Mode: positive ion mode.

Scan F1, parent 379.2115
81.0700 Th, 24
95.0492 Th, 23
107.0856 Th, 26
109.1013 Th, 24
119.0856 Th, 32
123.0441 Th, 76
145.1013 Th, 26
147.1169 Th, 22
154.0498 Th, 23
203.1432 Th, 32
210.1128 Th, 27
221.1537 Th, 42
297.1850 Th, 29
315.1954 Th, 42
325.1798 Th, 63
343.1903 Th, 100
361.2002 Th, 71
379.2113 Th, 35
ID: Ion formula C21H31O6+; adduct and structure open. RT = 4.0 min.
Fragment ions: 379.2113 precursor; 361.2002 C21H29O5+ loss of H2O; 343.1903 C21H27O4+ loss of 2 H2O; 325.1798 C21H25O3+ loss of 3 H2O; 315.1954 C20H27O3+ loss of CH2O2 + H2O; 297.1850 C20H25O2+ loss of CH6O4; 221.1537 C14H21O2+ loss of C7H10O4; 203.1432 C14H19O+ loss of C7H12O5; 147.1169 C11H15+; 145.1013 C11H13+; 123.0441 C7H7O2+; 119.0856 C9H11+; 109.1013 C8H13+; 107.0856 C8H11+; 95.0492 C6H7O+; 81.0700 C6H9+

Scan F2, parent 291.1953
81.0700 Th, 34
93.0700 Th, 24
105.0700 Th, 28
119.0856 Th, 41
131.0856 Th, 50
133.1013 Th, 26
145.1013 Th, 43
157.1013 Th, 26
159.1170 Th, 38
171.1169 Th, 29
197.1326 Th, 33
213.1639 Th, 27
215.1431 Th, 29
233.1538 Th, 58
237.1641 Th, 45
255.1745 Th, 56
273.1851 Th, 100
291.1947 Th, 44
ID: Ion formula C18H27O3+; adduct and structure open. RT = 4.0 min.
Fragment ions: 291.1947 precursor; 273.1851 C18H25O2+ loss of H2O; 255.1745 C18H23O+ loss of 2 H2O; 237.1641 C18H21+ loss of 3 H2O; 233.1538 C15H21O2+ loss of C3H6O; 215.1431 C15H19O+ loss of C3H8O2; 213.1639 C16H21+ loss of C2H6O3; 197.1326 C15H17+ loss of C3H10O3; 171.1169 C13H15+ loss of C5H12O3; 159.1170 C12H15+ loss of C6H12O3; 157.1013 C12H13+ loss of C6H14O3; 145.1013 C11H13+ loss of C7H14O3; 133.1013 C10H13+ loss of C8H14O3; 131.0856 C10H11+ loss of C8H16O3; 119.0856 C9H11+ loss of C9H16O3; 105.0700 C8H9+ loss of C10H18O3; 93.0700 C7H9+ loss of C11H18O3; 81.0700 C6H9+

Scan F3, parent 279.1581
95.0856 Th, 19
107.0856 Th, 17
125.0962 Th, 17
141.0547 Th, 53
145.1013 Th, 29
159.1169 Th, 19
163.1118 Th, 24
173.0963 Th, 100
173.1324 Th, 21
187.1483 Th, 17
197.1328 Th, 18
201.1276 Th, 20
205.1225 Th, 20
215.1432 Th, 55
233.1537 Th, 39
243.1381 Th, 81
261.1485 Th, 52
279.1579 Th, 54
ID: Ion formula C16H23O4+; adduct and structure open. RT = 3.9 min.
Fragment ions: 279.1579 precursor; 261.1485 C16H21O3+ loss of H2O; 243.1381 C16H19O2+ loss of 2 H2O; 233.1537 C15H21O2+ loss of CH2O2; 215.1432 C15H19O+ loss of CH2O2 + H2O; 205.1225 C13H17O2+ loss of C3H6O2; 201.1276 C14H17O+ loss of C2H6O3; 197.1328 C15H17+ loss of CH6O4; 187.1483 C14H19+ loss of C2H4O4; 173.1324 C13H17+ loss of C3H6O4; 173.0963 C12H13O+ loss of C4H10O3; 163.1118 C11H15O+ loss of C5H8O3; 159.1169 C12H15+ loss of C4H8O4; 145.1013 C11H13+ loss of C5H10O4; 141.0547 C7H9O3+ loss of C9H14O; 125.0962 C8H13O+ loss of C8H10O3; 107.0856 C8H11+ loss of C8H12O4; 95.0856 C7H11+ loss of C9H12O4

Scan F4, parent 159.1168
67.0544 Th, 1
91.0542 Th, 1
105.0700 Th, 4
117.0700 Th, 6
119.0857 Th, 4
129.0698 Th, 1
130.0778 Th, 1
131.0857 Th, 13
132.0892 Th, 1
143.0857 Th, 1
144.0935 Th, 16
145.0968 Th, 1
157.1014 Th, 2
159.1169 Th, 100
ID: Ion formula C12H15+; adduct and structure open. RT = 4.1 min.
Fragment ions: 159.1169 precursor; 144.0935 C11H12+•; 143.0857 C11H11+ loss of CH4; 131.0857 C10H11+ loss of C2H4; 129.0698 C10H9+ loss of C2H6; 119.0857 C9H11+ loss of C3H4; 117.0700 C9H9+ loss of C3H6; 105.0700 C8H9+ loss of C4H6; 91.0542 C7H7+ loss of C5H8; 67.0544 C5H7+ loss of C7H8

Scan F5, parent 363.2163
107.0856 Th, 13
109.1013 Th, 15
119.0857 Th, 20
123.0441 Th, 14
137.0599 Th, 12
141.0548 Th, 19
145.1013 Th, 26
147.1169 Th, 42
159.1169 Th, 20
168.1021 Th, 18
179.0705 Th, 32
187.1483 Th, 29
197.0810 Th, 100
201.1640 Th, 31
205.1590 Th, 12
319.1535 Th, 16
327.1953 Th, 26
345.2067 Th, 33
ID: Ion formula C21H31O5+; adduct and structure open. RT = 4.0 min.
Fragment ions: 345.2067 C21H29O4+ loss of H2O; 327.1953 C21H27O3+ loss of 2 H2O; 319.1535 C18H23O5+ loss of C3H8; 205.1590 C14H21O+ loss of C7H10O4; 201.1640 C15H21+ loss of C6H10O5; 197.0810 C10H13O4+ loss of C11H18O; 187.1483 C14H19+ loss of C7H12O5; 179.0705 C10H11O3+ loss of C11H20O2; 159.1169 C12H15+; 147.1169 C11H15+; 145.1013 C11H13+; 141.0548 C7H9O3+; 137.0599 C8H9O2+; 123.0441 C7H7O2+; 119.0857 C9H11+; 109.1013 C8H13+; 107.0856 C8H11+

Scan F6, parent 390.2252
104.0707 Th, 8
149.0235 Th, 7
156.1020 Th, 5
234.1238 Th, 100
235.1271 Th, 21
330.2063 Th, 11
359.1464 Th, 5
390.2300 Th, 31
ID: No confident match or formula. RT = 3.9 min

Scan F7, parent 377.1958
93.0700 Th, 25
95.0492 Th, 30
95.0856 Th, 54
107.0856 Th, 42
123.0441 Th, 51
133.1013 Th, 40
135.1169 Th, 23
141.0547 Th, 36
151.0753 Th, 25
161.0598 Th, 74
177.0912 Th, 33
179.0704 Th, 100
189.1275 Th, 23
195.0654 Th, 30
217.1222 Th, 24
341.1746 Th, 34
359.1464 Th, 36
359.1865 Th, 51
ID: Best ion formula, uncertain: C21H29O6+. RT = 4.1 min.
Fragment ions: 359.1865 C21H27O5+ loss of H2O; 341.1746 C21H25O4+ loss of 2 H2O; 217.1222 C14H17O2+ loss of C7H12O4; 195.0654 C10H11O4+ loss of C11H18O2; 189.1275 C13H17O+ loss of C8H12O5; 179.0704 C10H11O3+ loss of C11H18O3; 177.0912 C11H13O2+; 161.0598 C10H9O2+; 151.0753 C9H11O2+; 141.0547 C7H9O3+; 135.1169 C10H15+; 133.1013 C10H13+; 123.0441 C7H7O2+; 107.0856 C8H11+; 95.0856 C7H11+; 95.0492 C6H7O+; 93.0700 C7H9+

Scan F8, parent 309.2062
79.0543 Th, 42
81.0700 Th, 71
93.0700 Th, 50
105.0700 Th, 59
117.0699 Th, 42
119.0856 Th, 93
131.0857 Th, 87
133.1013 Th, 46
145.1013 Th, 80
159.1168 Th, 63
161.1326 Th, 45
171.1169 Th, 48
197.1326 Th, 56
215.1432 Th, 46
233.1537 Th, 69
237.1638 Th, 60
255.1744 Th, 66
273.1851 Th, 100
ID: Ion formula C18H29O4+; adduct and structure open. RT = 4.0 min.
Fragment ions: 273.1851 C18H25O2+ loss of 2 H2O; 255.1744 C18H23O+ loss of 3 H2O; 237.1638 C18H21+ loss of H8O4; 233.1537 C15H21O2+ loss of C3H8O2; 215.1432 C15H19O+ loss of C3H10O3; 197.1326 C15H17+ loss of C3H12O4; 161.1326 C12H17+ loss of C6H12O4; 159.1168 C12H15+ loss of C6H14O4; 145.1013 C11H13+ loss of C7H16O4; 133.1013 C10H13+ loss of C8H16O4; 131.0857 C10H11+ loss of C8H18O4; 119.0856 C9H11+ loss of C9H18O4; 117.0699 C9H9+ loss of C9H20O4; 105.0700 C8H9+; 93.0700 C7H9+; 81.0700 C6H9+; 79.0543 C6H7+
Candidates for C18H28O4 [M+H]+, with the chance of each: CC(=O)CCCC(O)C=CC=CC=CC(O)CCCC(C)=O (in silico): 0.05; CCC(O)C=CC1CCC(O)C1CC#CCCCCC(=O)O: 0.04; CCC(O)C1CC1C1CC2OC2C1C=CCCCCC(=O)O: 0.04; 6,7,16-trihydroxyoctadeca-8,10,12,14-tetraen-2-one, CCC(O)C=CC=CC=CC=CC(O)C(O)CCCC(C)=O: 0.03; not listed: 0.84

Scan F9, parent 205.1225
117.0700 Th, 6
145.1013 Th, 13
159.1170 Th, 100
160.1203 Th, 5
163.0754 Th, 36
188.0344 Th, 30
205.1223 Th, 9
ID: Ion formula C13H17O2+; adduct and structure open. RT = 4.1 min.
Fragment ions: 205.1223 precursor; 163.0754 C10H11O2+ loss of C3H6; 159.1170 C12H15+ loss of CH2O2; 145.1013 C11H13+ loss of C2H4O2; 117.0700 C9H9+ loss of C4H8O2
Candidates for C13H18O3 [M+H-H2O]+, with the chance of each: 2-Hydroxyibuprofen, CC(C(=O)O)c1ccc(CC(C)(C)O)cc1: 0.26; 1-Hydroxyibuprofen, CC(C(=O)O)c1ccc(C(O)C(C)C)cc1: 0.03; not listed: 0.71

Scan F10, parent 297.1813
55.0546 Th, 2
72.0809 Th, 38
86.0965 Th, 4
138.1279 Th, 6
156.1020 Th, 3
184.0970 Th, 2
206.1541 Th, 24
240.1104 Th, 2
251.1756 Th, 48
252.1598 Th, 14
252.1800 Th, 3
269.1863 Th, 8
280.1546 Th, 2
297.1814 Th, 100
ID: Ion formula C15H25N2O4+; adduct and structure open. RT = 4.0 min.
Fragment ions: 297.1814 precursor; 280.1546 C15H22NO4+ loss of NH3; 269.1863 C14H25N2O3+ loss of CO; 252.1598 C14H22NO3+ loss of CH3NO; 251.1756 C14H23N2O2+ loss of CH2O2; 206.1541 C13H20NO+ loss of C2H5NO3; 184.0970 C9H14NO3+ loss of C6H11NO; 156.1020 C8H14NO2+ loss of C7H11NO2; 138.1279 C9H16N+ loss of C6H9NO4; 86.0965 C5H12N+; 72.0809 C4H10N+; 55.0546 C4H7+

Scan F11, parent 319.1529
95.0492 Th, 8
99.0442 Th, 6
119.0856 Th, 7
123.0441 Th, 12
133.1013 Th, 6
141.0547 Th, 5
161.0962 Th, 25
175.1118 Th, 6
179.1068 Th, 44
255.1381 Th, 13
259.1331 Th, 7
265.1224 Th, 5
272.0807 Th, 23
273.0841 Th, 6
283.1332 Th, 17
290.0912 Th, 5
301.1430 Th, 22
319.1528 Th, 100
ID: Ion formula C18H23O5+; adduct and structure open. RT = 4.0 min.
Fragment ions: 319.1528 precursor; 301.1430 C18H21O4+ loss of H2O; 283.1332 C18H19O3+ loss of 2 H2O; 265.1224 C18H17O2+ loss of 3 H2O; 259.1331 C16H19O3+ loss of C2H4O2; 255.1381 C17H19O2+ loss of CH2O2 + H2O; 179.1068 C11H15O2+ loss of C7H8O3; 175.1118 C12H15O+ loss of C6H8O4; 161.0962 C11H13O+ loss of C7H10O4; 141.0547 C7H9O3+ loss of C11H14O2; 133.1013 C10H13+ loss of C8H10O5; 123.0441 C7H7O2+ loss of C11H16O3; 119.0856 C9H11+; 99.0442 C5H7O2+; 95.0492 C6H7O+

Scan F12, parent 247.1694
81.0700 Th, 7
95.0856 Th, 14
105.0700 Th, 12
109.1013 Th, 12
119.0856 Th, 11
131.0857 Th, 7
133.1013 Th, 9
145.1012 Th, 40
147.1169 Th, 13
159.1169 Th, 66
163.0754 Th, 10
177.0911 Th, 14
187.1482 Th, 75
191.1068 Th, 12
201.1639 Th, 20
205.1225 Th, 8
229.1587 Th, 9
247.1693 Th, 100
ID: Ion formula C16H23O2+; adduct and structure open. RT = 4.1 min.
Fragment ions: 247.1693 precursor; 229.1587 C16H21O+ loss of H2O; 205.1225 C13H17O2+ loss of C3H6; 201.1639 C15H21+ loss of CH2O2; 191.1068 C12H15O2+ loss of C4H8; 187.1482 C14H19+ loss of C2H4O2; 177.0911 C11H13O2+ loss of C5H10; 163.0754 C10H11O2+ loss of C6H12; 159.1169 C12H15+ loss of C4H8O2; 147.1169 C11H15+ loss of C5H8O2; 145.1012 C11H13+ loss of C5H10O2; 133.1013 C10H13+ loss of C6H10O2; 131.0857 C10H11+ loss of C6H12O2; 119.0856 C9H11+ loss of C7H12O2; 109.1013 C8H13+ loss of C8H10O2; 105.0700 C8H9+ loss of C8H14O2; 95.0856 C7H11+ loss of C9H12O2; 81.0700 C6H9+ loss of C10H14O2

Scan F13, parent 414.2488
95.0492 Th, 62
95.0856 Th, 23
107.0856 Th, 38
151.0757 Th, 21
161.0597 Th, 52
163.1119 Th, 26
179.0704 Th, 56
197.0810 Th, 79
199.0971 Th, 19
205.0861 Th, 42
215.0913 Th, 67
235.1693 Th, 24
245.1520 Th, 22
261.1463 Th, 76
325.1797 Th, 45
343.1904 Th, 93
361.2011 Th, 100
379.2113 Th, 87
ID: C21H36NO7+; most likely C21H32O7 as [M+NH4]+. No structure assigned. RT = 4.1 min.
Fragment ions: 379.2113 C21H31O6+ loss of H2O + NH3; 361.2011 C21H29O5+ loss of 2 H2O + NH3; 343.1904 C21H27O4+ loss of H9NO3; 325.1797 C21H25O3+ loss of H11NO4; 235.1693 C15H23O2+ loss of C6H13NO5; 215.0913 C10H15O5+ loss of C11H21NO2; 205.0861 C12H13O3+; 199.0971 C10H15O4+; 197.0810 C10H13O4+; 179.0704 C10H11O3+; 163.1119 C11H15O+; 161.0597 C10H9O2+; 151.0757 C9H11O2+; 107.0856 C8H11+; 95.0856 C7H11+; 95.0492 C6H7O+

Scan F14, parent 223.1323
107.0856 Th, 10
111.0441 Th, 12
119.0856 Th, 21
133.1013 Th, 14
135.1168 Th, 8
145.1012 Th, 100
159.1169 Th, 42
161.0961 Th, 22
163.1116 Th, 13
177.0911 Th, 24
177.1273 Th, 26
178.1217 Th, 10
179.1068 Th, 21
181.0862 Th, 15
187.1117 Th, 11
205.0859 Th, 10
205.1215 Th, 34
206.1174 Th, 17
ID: Ion formula C13H19O3+; adduct and structure open. RT = 3.9 min.
Fragment ions: 205.1215 C13H17O2+ loss of H2O; 187.1117 C13H15O+ loss of 2 H2O; 181.0862 C10H13O3+ loss of C3H6; 179.1068 C11H15O2+ loss of C2H4O; 177.1273 C12H17O+ loss of CH2O2; 177.0911 C11H13O2+ loss of C2H6O; 163.1116 C11H15O+ loss of C2H4O2; 161.0961 C11H13O+ loss of C2H6O2; 159.1169 C12H15+ loss of CH2O2 + H2O; 145.1012 C11H13+ loss of C2H6O3; 135.1168 C10H15+ loss of C3H4O3; 133.1013 C10H13+ loss of C3H6O3; 119.0856 C9H11+ loss of C4H8O3; 111.0441 C6H7O2+ loss of C7H12O; 107.0856 C8H11+ loss of C5H8O3

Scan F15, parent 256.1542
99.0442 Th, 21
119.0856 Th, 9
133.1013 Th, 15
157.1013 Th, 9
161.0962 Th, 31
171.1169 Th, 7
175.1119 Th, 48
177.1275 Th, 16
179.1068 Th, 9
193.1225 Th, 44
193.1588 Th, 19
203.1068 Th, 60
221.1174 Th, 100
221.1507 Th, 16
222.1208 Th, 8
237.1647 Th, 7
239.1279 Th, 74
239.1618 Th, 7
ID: C13H22NO4+; most likely C13H18O4 as [M+NH4]+. No structure assigned. RT = 4.0 min.
Fragment ions: 239.1279 C13H19O4+ loss of NH3; 221.1174 C13H17O3+ loss of H2O + NH3; 203.1068 C13H15O2+ loss of 2 H2O + NH3; 193.1225 C12H17O2+ loss of CH5NO2; 179.1068 C11H15O2+ loss of C2H7NO2; 177.1275 C12H17O+ loss of CH5NO3; 175.1119 C12H15O+ loss of CH7NO3; 161.0962 C11H13O+ loss of C2H9NO3; 157.1013 C12H13+ loss of CH9NO4; 133.1013 C10H13+ loss of C3H9NO4; 119.0856 C9H11+ loss of C4H11NO4; 99.0442 C5H7O2+ loss of C8H15NO2
Candidates for C13H18O4 [M+NH4]+, with the chance of each: CC12CCC(O)(CC=CC3CC(=O)OC3C1)O2: 0.06; CC12CCC(=O)C(CCC(=O)O)C1CCC2=O: 0.05; not listed: 0.89

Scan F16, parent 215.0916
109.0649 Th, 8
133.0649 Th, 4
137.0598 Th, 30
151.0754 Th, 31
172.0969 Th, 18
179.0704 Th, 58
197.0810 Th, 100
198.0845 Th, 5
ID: Ion formula C10H15O5+; adduct and structure open. Possibly an in-source product of F13. RT = 4.1 min.
Fragment ions: 197.0810 C10H13O4+ loss of H2O; 179.0704 C10H11O3+ loss of 2 H2O; 151.0754 C9H11O2+ loss of CH2O2 + H2O; 137.0598 C8H9O2+ loss of C2H6O3; 133.0649 C9H9O+ loss of CH6O4; 109.0649 C7H9O+ loss of C3H6O4

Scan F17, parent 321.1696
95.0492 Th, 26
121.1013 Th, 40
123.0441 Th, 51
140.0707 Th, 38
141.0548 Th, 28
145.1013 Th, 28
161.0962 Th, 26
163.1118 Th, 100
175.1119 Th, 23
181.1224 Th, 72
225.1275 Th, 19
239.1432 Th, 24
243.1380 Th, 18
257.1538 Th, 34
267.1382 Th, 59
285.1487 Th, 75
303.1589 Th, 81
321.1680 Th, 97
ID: Ion formula C18H25O5+; adduct and structure open. RT = 3.9 min.
Fragment ions: 321.1680 precursor; 303.1589 C18H23O4+ loss of H2O; 285.1487 C18H21O3+ loss of 2 H2O; 267.1382 C18H19O2+ loss of 3 H2O; 257.1538 C17H21O2+ loss of CH2O2 + H2O; 243.1380 C16H19O2+ loss of C2H6O3; 239.1432 C17H19O+ loss of CH6O4; 225.1275 C16H17O+ loss of C2H8O4; 181.1224 C11H17O2+ loss of C7H8O3; 175.1119 C12H15O+ loss of C6H10O4; 163.1118 C11H15O+ loss of C7H10O4; 161.0962 C11H13O+ loss of C7H12O4; 145.1013 C11H13+ loss of C7H12O5; 141.0548 C7H9O3+ loss of C11H16O2; 123.0441 C7H7O2+ loss of C11H18O3; 95.0492 C6H7O+

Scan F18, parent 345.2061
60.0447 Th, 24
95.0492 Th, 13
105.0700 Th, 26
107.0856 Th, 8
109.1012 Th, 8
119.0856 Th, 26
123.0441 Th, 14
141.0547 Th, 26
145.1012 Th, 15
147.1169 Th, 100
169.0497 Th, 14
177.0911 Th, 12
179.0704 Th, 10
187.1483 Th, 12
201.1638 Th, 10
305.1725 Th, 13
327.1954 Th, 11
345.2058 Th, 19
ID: Ion formula C21H29O4+; adduct and structure open. RT = 4.0 min.
Fragment ions: 345.2058 precursor; 327.1954 C21H27O3+ loss of H2O; 201.1638 C15H21+ loss of C6H8O4; 187.1483 C14H19+ loss of C7H10O4; 179.0704 C10H11O3+ loss of C11H18O; 177.0911 C11H13O2+ loss of C10H16O2; 169.0497 C8H9O4+ loss of C13H20; 147.1169 C11H15+ loss of C10H14O4; 145.1012 C11H13+; 141.0547 C7H9O3+; 123.0441 C7H7O2+; 119.0856 C9H11+; 109.1012 C8H13+; 107.0856 C8H11+; 105.0700 C8H9+; 95.0492 C6H7O+

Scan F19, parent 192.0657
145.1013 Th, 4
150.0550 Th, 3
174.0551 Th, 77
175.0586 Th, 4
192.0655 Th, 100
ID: Ion formula C10H10NO3+; adduct and structure open. RT = 4.1 min.
Fragment ions: 192.0655 precursor; 174.0551 C10H8NO2+ loss of H2O; 150.0550 C8H8NO2+ loss of C2H2O

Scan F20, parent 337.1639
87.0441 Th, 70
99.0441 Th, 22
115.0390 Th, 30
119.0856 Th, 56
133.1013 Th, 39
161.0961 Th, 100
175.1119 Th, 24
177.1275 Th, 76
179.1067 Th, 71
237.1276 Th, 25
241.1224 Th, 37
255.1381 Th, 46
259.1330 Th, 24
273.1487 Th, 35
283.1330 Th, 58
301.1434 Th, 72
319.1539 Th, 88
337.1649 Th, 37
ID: Ion formula C18H25O6+; adduct and structure open. RT = 4.0 min.
Fragment ions: 337.1649 precursor; 319.1539 C18H23O5+ loss of H2O; 301.1434 C18H21O4+ loss of 2 H2O; 283.1330 C18H19O3+ loss of 3 H2O; 273.1487 C17H21O3+ loss of CH2O2 + H2O; 259.1330 C16H19O3+ loss of C2H6O3; 255.1381 C17H19O2+ loss of CH6O4; 241.1224 C16H17O2+ loss of C2H8O4; 237.1276 C17H17O+ loss of CH8O5; 179.1067 C11H15O2+ loss of C7H10O4; 177.1275 C12H17O+ loss of C6H8O5; 175.1119 C12H15O+ loss of C6H10O5; 161.0961 C11H13O+ loss of C7H12O5; 133.1013 C10H13+; 119.0856 C9H11+; 115.0390 C5H7O3+; 99.0441 C5H7O2+; 87.0441 C4H7O2+

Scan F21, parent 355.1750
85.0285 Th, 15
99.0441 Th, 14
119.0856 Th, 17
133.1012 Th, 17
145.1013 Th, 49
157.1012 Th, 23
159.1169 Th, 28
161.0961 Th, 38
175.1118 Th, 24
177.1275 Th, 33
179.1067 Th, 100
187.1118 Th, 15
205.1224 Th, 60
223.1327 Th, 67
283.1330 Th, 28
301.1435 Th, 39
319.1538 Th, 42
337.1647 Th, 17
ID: C18H27O7+; most likely C18H26O7 as [M+H]+. No structure assigned. RT = 3.9 min.
Fragment ions: 337.1647 C18H25O6+ loss of H2O; 319.1538 C18H23O5+ loss of 2 H2O; 301.1435 C18H21O4+ loss of 3 H2O; 283.1330 C18H19O3+ loss of H8O4; 223.1327 C13H19O3+ loss of C5H8O4; 205.1224 C13H17O2+ loss of C5H10O5; 187.1118 C13H15O+ loss of C5H12O6; 179.1067 C11H15O2+ loss of C7H12O5; 177.1275 C12H17O+ loss of C6H10O6; 175.1118 C12H15O+ loss of C6H12O6; 161.0961 C11H13O+ loss of C7H14O6; 159.1169 C12H15+ loss of C6H12O7; 157.1012 C12H13+ loss of C6H14O7; 145.1013 C11H13+; 133.1012 C10H13+; 119.0856 C9H11+; 99.0441 C5H7O2+; 85.0285 C4H5O2+

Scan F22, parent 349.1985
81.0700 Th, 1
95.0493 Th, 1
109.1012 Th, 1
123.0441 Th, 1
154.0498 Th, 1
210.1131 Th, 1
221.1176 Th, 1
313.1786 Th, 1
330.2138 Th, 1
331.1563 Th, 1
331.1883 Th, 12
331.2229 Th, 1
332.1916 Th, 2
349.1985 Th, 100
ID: C18H30NaO5+; most likely C18H30O5 as [M+Na]+. No structure assigned. RT = 4.0 min.
Fragment ions: 349.1985 precursor; 331.1883 C18H28NaO4+ loss of H2O; 221.1176 C13H17O3+ loss of C5H13NaO2; 123.0441 C7H7O2+; 109.1012 C8H13+; 95.0493 C6H7O+; 81.0700 C6H9+
Candidates for C18H30O5 [M+Na]+, with the chance of each: 2,3-Dinor-PGE1, CCCCCC(O)C=CC1C(O)CC(=O)C1CCCCC(=O)O: 0.07; 16-D1c-PhytoP, CCC(O)C=CC1C(=O)CC(O)C1CCCCCCCC(=O)O: 0.07; not listed: 0.86

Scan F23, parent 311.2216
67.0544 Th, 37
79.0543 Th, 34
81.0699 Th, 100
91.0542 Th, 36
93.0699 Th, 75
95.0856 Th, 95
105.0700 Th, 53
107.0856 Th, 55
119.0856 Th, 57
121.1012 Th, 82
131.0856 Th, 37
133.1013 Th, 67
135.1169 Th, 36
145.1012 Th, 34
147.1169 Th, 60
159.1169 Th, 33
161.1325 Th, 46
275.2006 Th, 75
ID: Ion formula C18H31O4+; adduct and structure open. RT = 3.9 min.
Fragment ions: 275.2006 C18H27O2+ loss of 2 H2O; 161.1325 C12H17+ loss of C6H14O4; 159.1169 C12H15+ loss of C6H16O4; 147.1169 C11H15+ loss of C7H16O4; 145.1012 C11H13+ loss of C7H18O4; 135.1169 C10H15+ loss of C8H16O4; 133.1013 C10H13+ loss of C8H18O4; 131.0856 C10H11+ loss of C8H20O4; 119.0856 C9H11+ loss of C9H20O4; 107.0856 C8H11+; 105.0700 C8H9+; 95.0856 C7H11+; 93.0699 C7H9+; 91.0542 C7H7+; 81.0699 C6H9+; 79.0543 C6H7+; 67.0544 C5H7+

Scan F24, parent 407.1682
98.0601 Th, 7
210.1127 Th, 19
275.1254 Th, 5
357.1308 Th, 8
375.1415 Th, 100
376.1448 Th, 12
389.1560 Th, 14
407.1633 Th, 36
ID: C19H28NaO8+; most likely C19H28O8 as [M+Na]+. No structure assigned. RT = 4.2 min.
Fragment ions: 407.1633 precursor; 389.1560 C19H26NaO7+ loss of H2O; 375.1415 C18H24NaO7+ loss of CH4O; 275.1254 C14H20NaO4+ loss of C5H8O4

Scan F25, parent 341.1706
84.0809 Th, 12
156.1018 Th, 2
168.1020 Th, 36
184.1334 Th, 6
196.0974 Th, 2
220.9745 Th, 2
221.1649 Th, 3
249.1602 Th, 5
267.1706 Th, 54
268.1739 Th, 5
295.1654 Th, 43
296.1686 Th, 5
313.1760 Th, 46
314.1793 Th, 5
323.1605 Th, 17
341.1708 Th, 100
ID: Ion formula C16H25N2O6+; adduct and structure open. RT = 4.2 min.
Fragment ions: 341.1708 precursor; 323.1605 C16H23N2O5+ loss of H2O; 313.1760 C15H25N2O5+ loss of CO; 295.1654 C15H23N2O4+ loss of CH2O2; 267.1706 C14H23N2O3+ loss of C2H2O3; 249.1602 C14H21N2O2+ loss of C2H4O4; 221.1649 C13H21N2O+ loss of C3H4O5; 196.0974 C10H14NO3+ loss of C6H11NO3; 184.1334 C10H18NO2+ loss of C6H7NO4; 168.1020 C9H14NO2+ loss of C7H11NO4; 156.1018 C8H14NO2+ loss of C8H11NO4; 84.0809 C5H10N+

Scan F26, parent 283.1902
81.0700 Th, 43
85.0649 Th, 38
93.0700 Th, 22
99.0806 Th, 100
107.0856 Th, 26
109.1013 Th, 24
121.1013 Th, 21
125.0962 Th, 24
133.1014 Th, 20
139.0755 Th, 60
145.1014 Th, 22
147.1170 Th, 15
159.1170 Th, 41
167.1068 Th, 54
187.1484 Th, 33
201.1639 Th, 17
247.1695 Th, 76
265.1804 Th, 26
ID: C16H27O4+; most likely C16H26O4 as [M+H]+. No structure assigned. RT = 4.1 min.
Fragment ions: 265.1804 C16H25O3+ loss of H2O; 247.1695 C16H23O2+ loss of 2 H2O; 201.1639 C15H21+ loss of CH6O4; 187.1484 C14H19+ loss of C2H8O4; 167.1068 C10H15O2+ loss of C6H12O2; 147.1170 C11H15+ loss of C5H12O4; 145.1014 C11H13+ loss of C5H14O4; 139.0755 C8H11O2+ loss of C8H16O2; 133.1014 C10H13+ loss of C6H14O4; 125.0962 C8H13O+ loss of C8H14O3; 109.1013 C8H13+ loss of C8H14O4; 107.0856 C8H11+ loss of C8H16O4; 99.0806 C6H11O+ loss of C10H16O3; 93.0700 C7H9+ loss of C9H18O4; 85.0649 C5H9O+ loss of C11H18O3; 81.0700 C6H9+

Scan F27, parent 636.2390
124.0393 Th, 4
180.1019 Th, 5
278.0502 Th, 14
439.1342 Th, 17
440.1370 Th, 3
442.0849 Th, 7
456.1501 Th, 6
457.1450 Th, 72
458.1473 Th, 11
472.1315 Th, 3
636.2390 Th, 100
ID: Unknown. RT = 3.9 min

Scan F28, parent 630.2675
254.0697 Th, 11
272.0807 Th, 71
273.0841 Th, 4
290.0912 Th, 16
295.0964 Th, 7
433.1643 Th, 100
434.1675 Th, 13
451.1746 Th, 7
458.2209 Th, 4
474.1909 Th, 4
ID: Not annotated. RT = 3.9 min

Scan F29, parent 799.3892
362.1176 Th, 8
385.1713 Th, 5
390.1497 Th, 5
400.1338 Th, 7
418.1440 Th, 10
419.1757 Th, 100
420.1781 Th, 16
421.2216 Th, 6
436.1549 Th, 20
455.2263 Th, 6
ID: No confident match or formula. RT = 4.1 min

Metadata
Organism or sample type: Alternaria
Mass spectrometer: Q Exactive
This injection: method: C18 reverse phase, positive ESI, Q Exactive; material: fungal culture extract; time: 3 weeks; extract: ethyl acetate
Project: Chemical and Genetic Fungal Diversity
Accession: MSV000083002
